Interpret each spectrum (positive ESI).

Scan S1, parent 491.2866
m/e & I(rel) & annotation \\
229.1548 & 999 & C11H21N2O3+ \\
136.0751 & 227 & C8H10NO+ \\
230.1571 & 108 &  \\
235.1442 & 87 & C13H19N2O2+ \\
263.1391 & 54 & C14H19N2O3+ \\
What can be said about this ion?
Composition C25H39N4O6+; not identified further. Likely class: Carboxylic acids and derivatives. RT 154 s.

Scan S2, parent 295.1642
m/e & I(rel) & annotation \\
136.0747 & 999 & C8H10NO+ \\
119.0473 & 297 & C8H7O+ \\
137.0770 & 186 &  \\
147.0513 & 84 &  \\
91.0517 & 79 &  \\
121.0649 & 70 & C8H9O+ \\
231.1092 & 70 &  \\
86.0752 & 69 &  \\
130.0933 & 57 &  \\
116.0760 & 54 &  \\
146.0587 & 52 & C9H8NO+ \\
132.1008 & 50 & C6H14NO2+ \\
147.0883 & 50 &  \\
147.1146 & 50 &  \\
182.0882 & 50 &  \\
135.0676 & 49 &  \\
156.0749 & 47 &  \\
138.0834 & 45 &  \\
Identity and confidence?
C15H23N2O4+; most likely C15H22N2O4 as [M+H]+. No structure assigned. RT 120 s.

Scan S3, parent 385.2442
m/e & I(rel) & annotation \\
215.1386 & 999 & C10H19N2O3+ \\
272.1602 & 351 & C12H22N3O4+ \\
155.0806 & 112 & C7H11N2O2+ \\
127.0857 & 90 & C6H11N2O+ \\
216.1412 & 86 &  \\
385.2443 & 79 & C18H33N4O5+ precursor \\
86.0962 & 56 & C5H12N+ \\
273.1625 & 40 &  \\
268.1652 & 39 &  \\
169.1335 & 36 &  \\
171.1123 & 30 &  \\
What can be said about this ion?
C18H33N4O5+; most likely C18H32N4O5 as [M+H]+. No structure assigned. Likely class: Polypeptides. RT 143 s.
Candidates for C18H32N4O5 [M+H]+, with the chance of each: CCC(C)C(N)C(=O)NCC(=O)N1CCCC1C(=O)NC(C(=O)O)C(C)C (in silico): 11%; CC(C)CC(N)C(=O)NCC(=O)N1CCCC1C(=O)NC(C(=O)O)C(C)C (in silico): 11%; not listed: 78%

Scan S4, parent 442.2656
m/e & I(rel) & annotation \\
230.1127 & 999 & C9H16N3O4+ \\
244.1288 & 705 & C10H18N3O4+ \\
231.1178 & 130 &  \\
147.0754 & 111 & C5H11N2O3+ \\
86.0962 & 92 & C5H12N+ \\
245.1304 & 70 &  \\
173.1290 & 66 & C8H17N2O2+ \\
130.0483 & 52 &  \\
133.0575 & 41 &  \\
213.1579 & 40 &  \\
188.0687 & 35 &  \\
185.1599 & 32 &  \\
Annotation?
C20H36N5O6+; most likely C20H35N5O6 as [M+H]+. No structure assigned. RT 55 s.
Candidates for C20H35N5O6 [M+H]+, with the chance of each: CCC(C)C(N)C(=O)NC(C(=O)N1CCCC1C(=O)NC(CC(N)=O)C(=O)O)C(C)C (in silico): 8%; CC(C)CC(N)C(=O)NC(C(=O)N1CCCC1C(=O)NC(CC(N)=O)C(=O)O)C(C)C (in silico): 4%; not listed: 88%

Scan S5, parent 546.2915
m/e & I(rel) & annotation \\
286.1753 & 999 & C13H24N3O4+ \\
136.0746 & 419 & C8H10NO+ \\
376.1849 & 337 &  \\
261.1234 & 308 & C14H17N2O3+ \\
183.1482 & 194 & C10H19N2O+ \\
233.1279 & 167 & C13H17N2O2+ \\
211.1419 & 141 &  \\
287.1790 & 110 &  \\
235.1438 & 101 & C13H19N2O2+ \\
86.0958 & 69 & C5H12N+ \\
215.1394 & 60 & C10H19N2O3+ \\
268.1655 & 59 & C13H22N3O3+ \\
377.1888 & 56 &  \\
116.0708 & 56 & C5H10NO2+ \\
279.1328 & 46 & C14H19N2O4+ \\
262.1280 & 45 &  \\
189.1212 & 45 &  \\
263.1392 & 42 & C14H19N2O3+ \\
What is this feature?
C27H40N5O7+; most likely C27H39N5O7 as [M+H]+. No structure assigned. Likely class: Polypeptides. RT 147 s.

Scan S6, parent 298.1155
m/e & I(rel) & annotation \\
298.1173 & 999 & C14H17N3NaO3+ precursor \\
120.0803 & 361 & C8H10N+ \\
84.0812 & 341 & C5H10N+ \\
244.1656 & 203 &  \\
271.1512 & 176 &  \\
86.0974 & 171 & C5H12N+ \\
130.0721 & 117 &  \\
264.1634 & 114 &  \\
121.0862 & 105 &  \\
197.1264 & 105 &  \\
130.0867 & 101 & C6H12NO2+ \\
87.1029 & 98 &  \\
110.0632 & 98 &  \\
245.1661 & 96 &  \\
129.0973 & 89 &  \\
121.0702 & 85 &  \\
187.1084 & 85 &  \\
150.0997 & 80 & C6H13N3Na+ \\
Which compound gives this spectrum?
Composition C14H17N3NaO3+; not identified further. Likely class: Carboxylic acids and derivatives. Another ion of the same compound would help confirm this. RT 76 s.

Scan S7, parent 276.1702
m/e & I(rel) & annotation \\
276.1702 & 999 & C15H22N3O2+ precursor \\
259.1419 & 863 & C15H19N2O2+ loss of NH3 \\
120.0820 & 325 & C8H10N+ \\
91.0535 & 258 & C7H7+ \\
175.0859 & 187 & C10H11N2O+ \\
136.0764 & 140 & C8H10NO+ \\
116.0674 & 132 &  \\
84.0809 & 121 & C5H10N+ \\
231.1480 & 115 & C14H19N2O+ loss of CH3NO \\
112.0738 & 89 & C6H10NO+ \\
260.1448 & 88 &  \\
129.1003 & 83 & C6H13N2O+ \\
147.1009 & 62 &  \\
186.1288 & 52 & C13H16N+ loss of C2H6N2O2 \\
130.0646 & 50 & C9H8N+ \\
200.1163 & 48 & C12H14N3+ loss of C3H8O2 \\
86.0946 & 45 & C5H12N+ \\
128.0478 & 45 & C9H6N+ \\
What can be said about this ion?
Composition C15H22N3O2+; not identified further. Likely class: Carboxylic acids and derivatives. RT 40 s.
Candidates for C15H21N3O2 [M+H]+, with the chance of each: 3-(4-aminobutyl)-6-benzylpiperazine-2,5-dione, NCCCCC1NC(=O)C(Cc2ccccc2)NC1=O: 41%; not listed: 59%

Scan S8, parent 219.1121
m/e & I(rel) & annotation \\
120.0799 & 999 & C8H10N+ loss of C4H5NO2 \\
219.1122 & 583 & C12H15N2O2+ precursor \\
191.1169 & 221 & C11H15N2O+ loss of CO \\
146.0957 & 149 & C10H12N+ loss of C2H3NO2 \\
174.0885 & 105 &  \\
121.0825 & 89 &  \\
128.0582 & 52 &  \\
103.0544 & 44 & C8H7+ \\
91.0529 & 43 & C7H7+ \\
Which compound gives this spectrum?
Composition C12H15N2O2+; not identified further. Likely class: Carboxylic acids and derivatives. RT 139 s.
Candidates for C12H14N2O2 [M+H]+, with the chance of each: Cyclo(L-Phe-Ala), CC1NC(=O)C(Cc2ccccc2)NC1=O: 46%; not listed: 54%

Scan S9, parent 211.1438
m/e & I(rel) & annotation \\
211.1433 & 999 & C11H19N2O2+ precursor \\
141.1030 & 319 & C7H13N2O+ loss of C4H6O \\
154.0754 & 165 &  \\
183.1492 & 126 & C10H19N2O+ loss of CO \\
86.0951 & 104 & C5H12N+ \\
169.1016 & 98 &  \\
113.1062 & 85 & C6H13N2+ loss of C5H6O2 \\
114.0901 & 82 & C6H12NO+ loss of C5H7NO \\
195.1157 & 82 &  \\
98.0601 & 76 & C5H8NO+ \\
113.0318 & 64 &  \\
126.0785 & 51 &  \\
129.1029 & 51 & C6H13N2O+ loss of C5H6O \\
120.0887 & 48 &  \\
123.0254 & 48 &  \\
84.0600 & 47 &  \\
138.1254 & 44 &  \\
166.1267 & 44 &  \\
Which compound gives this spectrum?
Composition C11H19N2O2+; not identified further. RT 41 s.
Candidates for C11H18N2O2 [M+H]+, with the chance of each: Cyclo(proline-leucine), CC(C)CC1NC(=O)C2CCCN2C1=O: 25%; not listed: 75%

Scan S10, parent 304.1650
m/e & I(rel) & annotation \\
159.0912 & 999 & C10H11N2+ \\
287.1397 & 800 & C16H19N2O3+ loss of NH3 \\
205.0945 & 324 & C11H13N2O2+ loss of C5H9NO \\
132.0811 & 315 & C9H10N+ \\
144.0794 & 292 & C10H10N+ \\
86.0956 & 286 & C5H12N+ \\
130.0637 & 269 & C9H8N+ \\
188.0715 & 254 & C11H10NO2+ \\
84.0453 & 213 & C4H6NO+ \\
110.0701 & 209 & C5H8N3+ \\
129.1029 & 185 & C6H13N2O+ \\
156.0776 & 183 &  \\
84.0792 & 175 & C5H10N+ \\
304.1634 & 134 & C16H22N3O3+ precursor \\
302.1546 & 127 &  \\
197.1311 & 117 & C15H17+ \\
146.0594 & 113 & C9H8NO+ \\
244.1629 & 106 &  \\
Best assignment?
C16H22N3O3+; most likely C16H21N3O3 as [M+H]+. No structure assigned. Likely class: Carboxylic acids and derivatives. RT 139 s.
Candidates for C16H21N3O3 [M+H]+, with the chance of each: tryptophylvaline, CC(C)C(NC(=O)C(N)Cc1c[nH]c2ccccc12)C(=O)O: 40%; Val-trp, CC(C)C(N)C(=O)NC(Cc1c[nH]c2ccccc12)C(=O)O: 3%; not listed: 57%

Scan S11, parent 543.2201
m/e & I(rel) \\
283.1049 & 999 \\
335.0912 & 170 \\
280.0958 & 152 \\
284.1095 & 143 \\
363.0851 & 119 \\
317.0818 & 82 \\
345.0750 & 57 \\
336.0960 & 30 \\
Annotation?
Composition C28H32N4NaO6+; not identified further. Likely class: Carboxylic acids and derivatives. RT 93 s.

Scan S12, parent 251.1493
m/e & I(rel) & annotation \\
251.1489 & 999 & C12H19N4O2+ precursor \\
110.0700 & 412 & C5H8N3+ \\
178.1317 & 211 & C10H16N3+ loss of C2H3NO2 \\
166.0617 & 98 & C7H8N3O2+ loss of C5H11N \\
223.1539 & 49 & C11H19N4O+ loss of CO \\
83.0614 & 45 & C4H7N2+ \\
82.0526 & 40 &  \\
122.0708 & 33 & C6H8N3+ \\
120.0798 & 32 & C8H10N+ \\
205.1429 & 29 & C11H17N4+ loss of CH2O2 \\
167.0601 & 28 &  \\
234.1252 & 27 & C12H16N3O2+ loss of NH3 \\
122.1004 & 25 &  \\
84.0793 & 23 & C5H10N+ \\
87.0541 & 23 & C3H7N2O+ \\
206.1518 & 22 &  \\
86.0971 & 19 & C5H12N+ \\
107.0544 & 18 &  \\
Annotation?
Composition C12H19N4O2+; not identified further. Likely class: Carboxylic acids and derivatives. RT 35 s.

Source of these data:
Organism listed for the study: Escherichia coli
Instrument: maXis 4G
Material: culture supernatant
Extract: solid-phase extraction, methanol eluate
Medium: tryptic soy broth
Study: AMG Bloom Attack
